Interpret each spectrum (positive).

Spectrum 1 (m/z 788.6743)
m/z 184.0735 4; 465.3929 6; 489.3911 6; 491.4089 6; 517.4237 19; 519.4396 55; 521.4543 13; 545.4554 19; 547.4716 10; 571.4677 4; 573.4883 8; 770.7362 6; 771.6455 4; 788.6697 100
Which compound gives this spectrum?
triacylglycerol; TG 46:4; C49H86O6; [M+NH4]+. Eluted at 570 s.
Assigned peaks: 465.3929 C29H53O4+ | 489.3911 C31H53O4+ | 491.4089 C31H55O4+ | 517.4237 C33H57O4+ | 519.4396 C33H59O4+ | 521.4543 C33H61O4+ | 545.4554 C35H61O4+ | 547.4716 C35H63O4+ | 573.4883 C37H65O4+ | 771.6455 C49H87O6+ | 788.6697 C49H90NO6+ (precursor)

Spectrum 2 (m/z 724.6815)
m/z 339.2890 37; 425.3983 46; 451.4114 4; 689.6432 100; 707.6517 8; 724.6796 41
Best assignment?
[M+NH4]+ of DG 18:1_24:0, C45H86O5 (rule-based lipid annotation). Eluted at 578 s.
Assigned peaks: 339.2890 C21H39O3+ | 425.3983 C27H53O3+ | 689.6432 C45H85O4+ | 707.6517 C45H87O5+ | 724.6796 C45H90NO5+ (precursor)

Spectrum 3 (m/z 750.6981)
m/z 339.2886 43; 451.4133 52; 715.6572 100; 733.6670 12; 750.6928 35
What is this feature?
Lipid: DG 18:1_26:1 (C47H88O5, [M+NH4]+). Eluted at 578 s.
Assigned peaks: 339.2886 C21H39O3+ | 451.4133 C29H55O3+ | 715.6572 C47H87O4+ | 733.6670 C47H89O5+ | 750.6928 C47H92NO5+ (precursor)

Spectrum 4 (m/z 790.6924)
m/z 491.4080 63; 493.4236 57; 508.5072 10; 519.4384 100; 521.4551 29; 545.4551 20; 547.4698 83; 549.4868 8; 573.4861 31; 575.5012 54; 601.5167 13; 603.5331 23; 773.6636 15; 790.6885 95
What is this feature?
Level 3: TG 46:3 | C49H88O6 | [M+NH4]+. Sum composition; the individual chains are not resolved. Eluted at 578 s.
Assigned peaks: 491.4080 C31H55O4+ | 493.4236 C31H57O4+ | 508.5072 C33H66NO2+ | 519.4384 C33H59O4+ | 521.4551 C33H61O4+ | 545.4551 C35H61O4+ | 547.4698 C35H63O4+ | 549.4868 C35H65O4+ | 573.4861 C37H65O4+ | 575.5012 C37H67O4+ | 601.5167 C39H69O4+ | 603.5331 C39H71O4+ | 773.6636 C49H89O6+ | 790.6885 C49H92NO6+ (precursor)

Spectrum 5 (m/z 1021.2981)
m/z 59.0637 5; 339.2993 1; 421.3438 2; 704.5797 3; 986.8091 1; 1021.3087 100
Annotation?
No confident match or formula. Eluted at 582 s.

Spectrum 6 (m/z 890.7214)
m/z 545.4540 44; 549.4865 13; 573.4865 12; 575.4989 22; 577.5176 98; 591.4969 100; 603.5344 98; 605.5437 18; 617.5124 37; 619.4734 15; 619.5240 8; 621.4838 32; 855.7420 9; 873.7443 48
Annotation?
[M+NH4]+ of TG 54:9, C57H92O6 (rule-based lipid annotation). Eluted at 586 s.
Assigned peaks: 545.4540 C35H61O4+ | 549.4865 C35H65O4+ | 573.4865 C37H65O4+ | 577.5176 C37H69O4+ | 591.4969 C37H67O5+ | 603.5344 C39H71O4+ | 617.5124 C39H69O5+ | 619.4734 C41H63O4+ | 621.4838 C41H65O4+

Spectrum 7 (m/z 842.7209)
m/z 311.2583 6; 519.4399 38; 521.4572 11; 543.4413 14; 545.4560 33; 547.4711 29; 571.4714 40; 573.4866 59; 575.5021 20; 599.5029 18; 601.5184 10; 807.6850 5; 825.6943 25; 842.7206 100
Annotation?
Lipid: TG 50:5 (C53H92O6, [M+NH4]+). Eluted at 588 s.
Assigned peaks: 311.2583 C19H35O3+ | 519.4399 C33H59O4+ | 521.4572 C33H61O4+ | 543.4413 C35H59O4+ | 545.4560 C35H61O4+ | 547.4711 C35H63O4+ | 571.4714 C37H63O4+ | 573.4866 C37H65O4+ | 575.5021 C37H67O4+ | 599.5029 C39H67O4+ | 601.5184 C39H69O4+ | 807.6850 C53H91O5+ | 825.6943 C53H93O6+ | 842.7206 C53H96NO6+ (precursor)

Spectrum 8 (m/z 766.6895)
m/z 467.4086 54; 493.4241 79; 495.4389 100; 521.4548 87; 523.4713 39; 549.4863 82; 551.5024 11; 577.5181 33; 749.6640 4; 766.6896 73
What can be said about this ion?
Level 3: TG 44:1 | C47H88O6 | [M+NH4]+. Eluted at 590 s.
Assigned peaks: 467.4086 C29H55O4+ | 493.4241 C31H57O4+ | 495.4389 C31H59O4+ | 521.4548 C33H61O4+ | 523.4713 C33H63O4+ | 549.4863 C35H65O4+ | 551.5024 C35H67O4+ | 577.5181 C37H69O4+ | 749.6640 C47H89O6+ | 766.6896 C47H92NO6+ (precursor)

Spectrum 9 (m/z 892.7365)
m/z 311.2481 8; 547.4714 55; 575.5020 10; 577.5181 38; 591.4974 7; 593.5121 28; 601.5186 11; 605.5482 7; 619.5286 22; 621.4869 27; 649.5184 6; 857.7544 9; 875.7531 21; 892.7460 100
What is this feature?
Lipid: TG 54:8 (C57H94O6, [M+NH4]+). Eluted at 591 s.
Assigned peaks: 547.4714 C35H63O4+ | 575.5020 C37H67O4+ | 577.5181 C37H69O4+ | 591.4974 C37H67O5+ | 593.5121 C37H69O5+ | 601.5186 C39H69O4+ | 605.5482 C39H73O4+ | 619.5286 C39H71O5+ | 621.4869 C41H65O4+ | 649.5184 C43H69O4+ | 892.7460 C57H98NO6+ (precursor)

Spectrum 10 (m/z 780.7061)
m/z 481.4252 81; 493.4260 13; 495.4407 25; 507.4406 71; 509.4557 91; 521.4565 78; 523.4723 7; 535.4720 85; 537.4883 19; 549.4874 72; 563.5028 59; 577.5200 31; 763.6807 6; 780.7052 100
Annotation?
triacylglycerol; TG 45:1; C48H90O6; [M+NH4]+. Eluted at 595 s.
Assigned peaks: 481.4252 C30H57O4+ | 493.4260 C31H57O4+ | 495.4407 C31H59O4+ | 507.4406 C32H59O4+ | 509.4557 C32H61O4+ | 521.4565 C33H61O4+ | 523.4723 C33H63O4+ | 535.4720 C34H63O4+ | 537.4883 C34H65O4+ | 549.4874 C35H65O4+ | 563.5028 C36H67O4+ | 577.5200 C37H69O4+ | 763.6807 C48H91O6+ | 780.7052 C48H94NO6+ (precursor)

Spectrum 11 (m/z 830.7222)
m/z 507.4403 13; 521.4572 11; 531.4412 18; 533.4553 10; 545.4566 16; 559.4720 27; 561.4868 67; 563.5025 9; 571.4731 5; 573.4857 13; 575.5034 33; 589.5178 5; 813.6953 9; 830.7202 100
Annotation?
triacylglycerol; TG 49:4; C52H92O6; [M+NH4]+. Eluted at 595 s.
Assigned peaks: 507.4403 C32H59O4+ | 521.4572 C33H61O4+ | 531.4412 C34H59O4+ | 533.4553 C34H61O4+ | 545.4566 C35H61O4+ | 559.4720 C36H63O4+ | 561.4868 C36H65O4+ | 563.5025 C36H67O4+ | 571.4731 C37H63O4+ | 573.4857 C37H65O4+ | 575.5034 C37H67O4+ | 589.5178 C38H69O4+ | 813.6953 C52H93O6+ | 830.7202 C52H96NO6+ (precursor)

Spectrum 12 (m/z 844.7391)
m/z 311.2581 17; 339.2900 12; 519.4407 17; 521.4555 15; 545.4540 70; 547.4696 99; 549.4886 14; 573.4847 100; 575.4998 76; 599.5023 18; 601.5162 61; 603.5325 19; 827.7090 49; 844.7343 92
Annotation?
Level 3: TG 50:4 | C53H94O6 | [M+NH4]+. Eluted at 598 s.
Assigned peaks: 311.2581 C19H35O3+ | 339.2900 C21H39O3+ | 519.4407 C33H59O4+ | 521.4555 C33H61O4+ | 545.4540 C35H61O4+ | 547.4696 C35H63O4+ | 549.4886 C35H65O4+ | 573.4847 C37H65O4+ | 575.4998 C37H67O4+ | 599.5023 C39H67O4+ | 601.5162 C39H69O4+ | 603.5325 C39H71O4+ | 827.7090 C53H95O6+ | 844.7343 C53H98NO6+ (precursor)

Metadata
Organism or sample type: Homo sapiens
Genotype: empty vector control
Treatment: oleic acid 200 uM
Time: 24 h
Method: positive mode QTOF lipidomics
Material: cultured hepatoma cells
Medium: delipidated serum DMEM
Strain: HuH-7 Lok
Study: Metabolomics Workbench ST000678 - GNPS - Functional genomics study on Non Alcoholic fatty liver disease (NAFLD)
